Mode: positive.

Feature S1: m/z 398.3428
70.065;7 C4H8N+, 81.070;3 C6H9+, 86.060;1 C4H8NO+, 91.054;1 C7H7+, 93.070;2 C7H9+, 95.085;2 C7H11+, 97.101;2 C7H13+, 105.070;2 C8H9+, 107.086;2 C8H11+, 109.101;3 C8H13+, 114.091;8 C6H12NO+, 119.086;2 C9H11+, 121.101;2 C9H13+, 124.112;2 C8H14N+, 126.128;3 C8H16N+, 133.101;1 C10H13+, 135.117;2 C10H15+, 145.101;3 C11H13+, 147.117;2 C11H15+, 149.133;2 C11H17+, 159.117;3 C12H15+, 161.133;5 C12H17+, 173.133;2 C13H17+, 255.211;11 C19H27+, 273.221;2 C19H29O+, 380.332;18 C27H42N+, 381.317;2 C27H41O+, 398.342;100 C27H44NO+ precursor
Call: Ion formula C27H44NO+; adduct and structure open. Likely class: Steroids and steroid derivatives. (p = 1.00). RT 563 s.

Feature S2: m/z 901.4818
81.034;12 C5H5O+, 81.070;15 C6H9+, 85.029;100 C4H5O2+, 91.039;13 C3H7O3+, 93.070;15 C7H9+, 95.086;11 C7H11+, 97.028;48 C5H5O2+, 105.070;16 C8H9+, 107.086;15 C8H11+, 109.028;13 C6H5O2+, 111.044;15 C6H7O2+, 119.086;11 C9H11+, 121.101;17 C9H13+, 125.096;8 C8H13O+, 127.039;35 C6H7O3+, 133.101;10 C10H13+, 139.112;12 C9H15O+, 145.050;25 C6H9O4+, 145.101;9 C11H13+, 159.117;10 C12H15+, 163.111;11 C11H15O+, 167.107;8 C10H15O2+, 181.122;9 C11H17O2+, 215.180;35 C16H23+, 397.310;9 C27H41O2+, 415.321;29 C27H43O3+, 447.347;11 C28H47O4+, 901.479;51 C45H73O18+ precursor
Call: Ion formula C45H73O18+; adduct and structure open. Likely class: Steroids and steroid derivatives. (p = 0.92). RT 561 s.

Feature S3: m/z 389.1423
71.049;3 C4H7O+, 84.081;2, 85.028;3, 91.054;2, 93.070;2, 95.086;13 C7H11+, 96.089;1, 109.101;3, 112.113;2, 113.096;3, 119.085;1, 130.123;62, 131.126;9, 141.089;1, 154.123;13, 155.126;2, 204.066;2, 209.045;2, 227.055;8, 292.227;1, 303.141;13 C12H24NaO7+, 324.253;2, 327.141;2, 338.267;2, 345.152;75 C14H26NaO8+, 370.295;3, 371.299;2, 389.142;100 C15H26NaO10+ precursor
Call: C15H26NaO10+; most likely C15H26O10 as [M+Na]+. No structure assigned. Likely class: Fatty Acyls. (p = 0.95). RT 559 s.

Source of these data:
Species: Solanum lycopersicum
Acquired on: Q Exactive
Preparation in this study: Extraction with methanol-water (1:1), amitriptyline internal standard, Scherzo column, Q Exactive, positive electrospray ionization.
This injection: extract: methanol-water (1:1); time: 48h; material: Seedling; method: Scherzo column, positive ESI, Q Exactive
Dataset: Tomato Endophyte Positive Mode
